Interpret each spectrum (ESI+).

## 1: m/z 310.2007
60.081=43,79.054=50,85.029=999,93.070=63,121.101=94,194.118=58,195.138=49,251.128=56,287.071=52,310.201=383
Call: acylcarnitine; CAR 10:3; C17H27NO4; [M+H]+.
Peak formulas, by exact mass: m/z 310.201 precursor | m/z 251.128 C14H19O4+ loss of C3H9N | m/z 195.138 C12H19O2+ | m/z 194.118 C11H16NO2+ | m/z 121.101 C9H13+ | m/z 93.070 C7H9+ | m/z 85.029 C4H5O2+ | m/z 79.054 C6H7+ | m/z 60.081 C3H10N+

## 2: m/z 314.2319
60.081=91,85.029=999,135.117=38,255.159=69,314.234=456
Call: C17H32NO4, seen as [M]+: CAR 10:1. The chain is known only by its carbons and double bonds. Class: acylcarnitine. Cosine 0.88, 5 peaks.
Peak formulas, by exact mass: m/z 314.234 precursor | m/z 255.159 C14H23O4+ loss of C3H9N | m/z 135.117 C10H15+ | m/z 85.029 C4H5O2+ | m/z 60.081 C3H10N+

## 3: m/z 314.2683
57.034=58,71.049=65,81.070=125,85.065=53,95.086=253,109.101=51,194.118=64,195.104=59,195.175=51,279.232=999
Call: Ion C18H36NO3+, likely [M+NH4]+ of C18H32O3; structure open.
Peak formulas, by exact mass: m/z 279.232 C18H31O2+ loss of H2O + NH3 | m/z 195.175 C13H23O+ | m/z 109.101 C8H13+ | m/z 95.086 C7H11+ | m/z 85.065 C5H9O+ | m/z 81.070 C6H9+ | m/z 71.049 C4H7O+ | m/z 57.034 C3H5O+

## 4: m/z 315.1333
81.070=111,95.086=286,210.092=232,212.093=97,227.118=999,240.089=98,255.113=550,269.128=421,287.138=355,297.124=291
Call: Ion C17H19N2O4+, likely [M+H]+ of C17H18N2O4; structure open.
Peak formulas, by exact mass: m/z 297.124 C17H17N2O3+ loss of H2O | m/z 287.138 C16H19N2O3+ loss of CO | m/z 269.128 C16H17N2O2+ loss of CH2O2 | m/z 255.113 C15H15N2O2+ loss of C2H4O2 | m/z 227.118 C14H15N2O+ loss of C3H4O3 | m/z 210.092 C14H12NO+ | m/z 95.086 C7H11+ | m/z 81.070 C6H9+
Candidates for C17H18N2O4 [M+H]+, with the chance of each: C=CC1=C(C)C(=O)NC1=Cc1[nH]c(C=O)c(CCC(=O)O)c1C: 18% | C=CC1=C(C)C(=Cc2[nH]c(C=O)c(CCC(=O)O)c2C)NC1=O: 9% | something else: 73%

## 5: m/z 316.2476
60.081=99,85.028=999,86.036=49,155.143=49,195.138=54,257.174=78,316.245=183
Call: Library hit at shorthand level: CAR 10:0 | C17H33NO4 | [M+H]+. (acylcarnitine). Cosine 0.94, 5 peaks.
Peak formulas, by exact mass: m/z 316.245 precursor | m/z 155.143 C10H19O+ | m/z 85.028 C4H5O2+ | m/z 60.081 C3H10N+

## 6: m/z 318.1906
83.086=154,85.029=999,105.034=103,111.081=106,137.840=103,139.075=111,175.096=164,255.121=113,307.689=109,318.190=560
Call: Ion formula C15H28NO6+; adduct and structure open.
Peak formulas, by exact mass: m/z 318.190 precursor | m/z 175.096 C8H15O4+ | m/z 139.075 C8H11O2+ | m/z 111.081 C7H11O+ | m/z 105.034 C7H5O+ | m/z 85.029 C4H5O2+ | m/z 83.086 C6H11+

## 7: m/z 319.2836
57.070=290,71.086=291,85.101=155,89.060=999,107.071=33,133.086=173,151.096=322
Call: C18H38O4, seen as [M+H]+. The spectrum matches Triethylene Glycol Monododecyl Ether, CCCCCCCCCCCCOCCOCCOCCO (MSI level 2). Chain isomers are possible. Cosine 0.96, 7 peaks.
Peak formulas, by exact mass: m/z 151.096 C6H15O4+ | m/z 107.071 C4H11O3+ | m/z 85.101 C6H13+ | m/z 71.086 C5H11+ | m/z 57.070 C4H9+

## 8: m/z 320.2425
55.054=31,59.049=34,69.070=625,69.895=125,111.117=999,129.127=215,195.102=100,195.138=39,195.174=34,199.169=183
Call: Ion C16H34NO5+, likely [M+NH4]+ of C16H30O5; structure open.
Peak formulas, by exact mass: m/z 199.169 C12H23O2+ | m/z 129.127 C8H17O+ | m/z 111.117 C8H15+ | m/z 69.070 C5H9+
